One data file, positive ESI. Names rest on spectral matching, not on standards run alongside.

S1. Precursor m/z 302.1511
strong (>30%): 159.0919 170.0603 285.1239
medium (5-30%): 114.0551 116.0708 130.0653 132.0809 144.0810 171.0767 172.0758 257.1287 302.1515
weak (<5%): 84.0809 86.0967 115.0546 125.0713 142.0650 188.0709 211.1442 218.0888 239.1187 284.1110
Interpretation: Level 3: C16H19N3O3 | [M+H]+ | trp-pro or isomer | c1cccc2c(CC(N)C(=O)N3CCCC3C(=O)O)c[nH]c12. Class: Organic acids and derivatives > Carboxylic acids and derivatives. Retention time: 2.1 min.
Peaks:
  132.0809 C9H10N+
  144.0810 C10H10N+
  159.0919 C10H11N2+
  170.0603 C11H8NO+
  257.1287 C15H17N2O2+ loss of CH3NO
  285.1239 C16H17N2O3+ loss of NH3
  302.1515 precursor

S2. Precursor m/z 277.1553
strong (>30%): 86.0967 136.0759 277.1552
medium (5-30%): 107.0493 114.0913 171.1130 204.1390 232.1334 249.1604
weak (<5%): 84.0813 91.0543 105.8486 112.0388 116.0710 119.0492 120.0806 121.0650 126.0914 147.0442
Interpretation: C15H20N2O3, seen as [M+H]+. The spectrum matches Cyclo(Tyr-Leu), c1cc(CC2NC(=O)C(CC(C)C)NC2=O)ccc1O (MSI level 2). Isomers are not excluded. Retention time: 2.0 min.
Peaks:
  84.0813 C5H10N+
  86.0967 C5H12N+
  91.0543 C7H7+
  107.0493 C7H7O+
  114.0913 C6H12NO+
  119.0492 C8H7O+
  121.0650 C8H9O+
  126.0914 C7H12NO+
  136.0759 C8H10NO+
  147.0442 C9H7O2+
  171.1130 C8H15N2O2+
  204.1390 C13H18NO+ loss of C2H3NO2
  232.1334 C14H18NO2+ loss of CH3NO
  249.1604 C14H21N2O2+ loss of CO
  277.1552 precursor

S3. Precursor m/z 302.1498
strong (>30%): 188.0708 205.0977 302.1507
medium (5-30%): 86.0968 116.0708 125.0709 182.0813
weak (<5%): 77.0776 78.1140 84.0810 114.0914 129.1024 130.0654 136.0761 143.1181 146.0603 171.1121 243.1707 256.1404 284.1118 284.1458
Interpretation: Likely formula C16H19N3O3 ([M+H]+, ion C16H20N3O3+). Class: Carboxylic acids and derivatives. Retention time: 2.0 min.
Chance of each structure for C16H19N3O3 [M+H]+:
  prolyltryptophan, O=C(O)C(Cc1c[nH]c2ccccc12)NC(=O)C1CCCN1 40%
  something else 60%
Peaks:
  84.0810 C5H10N+
  86.0968 C5H12N+
  114.0914 C6H12NO+
  116.0708 C5H10NO2+
  125.0709 C6H9N2O+
  129.1024 C6H13N2O+
  130.0654 C9H8N+
  136.0761 C8H10NO+
  143.1181 C7H15N2O+
  146.0603 C9H8NO+
  171.1121 C8H15N2O2+
  182.0813 C9H12NO3+
  188.0708 C11H10NO2+
  205.0977 C11H13N2O2+ loss of C5H7NO
  302.1507 precursor

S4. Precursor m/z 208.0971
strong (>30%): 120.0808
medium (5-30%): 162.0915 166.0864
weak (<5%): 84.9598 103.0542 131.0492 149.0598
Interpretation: N-acetylphenylalanine, C11H13NO3, [M+H]+, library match (level 2). SMILES O=C(C)NC(Cc1ccccc1)C(=O)O. Belongs to Carboxylic acids and derivatives. Retention time: 2.3 min.
Peaks:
  103.0542 C8H7+
  120.0808 C8H10N+ phenylalanine immonium
  131.0492 C9H7O+ loss of C2H7NO2
  149.0598 C9H9O2+ from *C(Cc1ccccc1)C(=O)O
  162.0915 C10H12NO+ loss of CH2O2
  166.0864 C9H12NO2+ loss of C2H2O

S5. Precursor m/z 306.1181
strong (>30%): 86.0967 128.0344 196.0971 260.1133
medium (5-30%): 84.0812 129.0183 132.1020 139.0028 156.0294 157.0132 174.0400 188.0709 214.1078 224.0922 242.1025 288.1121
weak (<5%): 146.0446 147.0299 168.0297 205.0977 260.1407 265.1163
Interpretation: Ion formula C12H20NO8+; adduct and structure open. Class: Carboxylic acids and derivatives. Retention time: 1.8 min.
Peaks:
  84.0812 C5H10N+
  86.0967 C5H12N+
  128.0344 C5H6NO3+
  129.0183 C5H5O4+
  132.1020 C6H14NO2+
  156.0294 C6H6NO4+
  157.0132 C6H5O5+
  174.0400 C6H8NO5+
  188.0709 C11H10NO2+
  196.0971 C10H14NO3+
  214.1078 C10H16NO4+ loss of C2H4O4
  224.0922 C11H14NO4+ loss of CH6O4
  242.1025 C11H16NO5+ loss of CH2O2 + H2O
  260.1133 C11H18NO6+ loss of CH2O2

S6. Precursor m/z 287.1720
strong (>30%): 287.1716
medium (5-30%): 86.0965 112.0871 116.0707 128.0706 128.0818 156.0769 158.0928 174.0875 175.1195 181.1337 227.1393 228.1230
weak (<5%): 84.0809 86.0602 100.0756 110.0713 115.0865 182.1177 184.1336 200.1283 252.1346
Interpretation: Likely formula C12H22N4O4 ([M+H]+, ion C12H23N4O4+). Class: Carboxylic acids and derivatives. Retention time: 2.0 min.
Peaks:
  84.0809 C5H10N+
  86.0602 C4H8NO+
  86.0965 C5H12N+
  100.0756 C5H10NO+
  110.0713 C5H8N3+
  112.0871 C5H10N3+
  115.0865 C5H11N2O+
  116.0707 C5H10NO2+
  128.0706 C6H10NO2+
  128.0818 C5H10N3O+
  156.0769 C6H10N3O2+
  158.0928 C6H12N3O2+
  174.0875 C6H12N3O3+
  175.1195 C6H15N4O2+
  181.1337 C10H17N2O+
  182.1177 C10H16NO2+
  184.1336 C10H18NO2+
  200.1283 C10H18NO3+ loss of C2H5N3O
  227.1393 C11H19N2O3+ loss of CH4N2O
  228.1230 C11H18NO4+ loss of CH5N3
  252.1346 C12H18N3O3+ loss of H2O + NH3
  287.1716 precursor

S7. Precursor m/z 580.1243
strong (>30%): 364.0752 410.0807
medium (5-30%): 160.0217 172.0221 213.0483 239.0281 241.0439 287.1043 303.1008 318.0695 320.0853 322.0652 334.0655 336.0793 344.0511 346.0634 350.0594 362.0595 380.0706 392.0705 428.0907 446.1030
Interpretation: Unknown. Retention time: 2.4 min.

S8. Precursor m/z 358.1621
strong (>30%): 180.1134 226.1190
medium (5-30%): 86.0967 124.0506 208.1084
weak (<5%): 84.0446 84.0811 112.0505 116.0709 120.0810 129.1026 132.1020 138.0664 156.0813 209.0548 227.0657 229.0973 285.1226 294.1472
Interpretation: Likely formula C15H23N3O7 ([M+H]+, ion C15H24N3O7+). Retention time: 1.9 min.
Peaks:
  86.0967 C5H12N+
  124.0506 C5H6N3O+
  180.1134 C9H14N3O+
  208.1084 C10H14N3O2+
  226.1190 C10H16N3O3+

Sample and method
Source: Bacillus subtilis
Mass spectrometer: Q Exactive
Data set: Bacillus-Fungus interaction IV
Keywords: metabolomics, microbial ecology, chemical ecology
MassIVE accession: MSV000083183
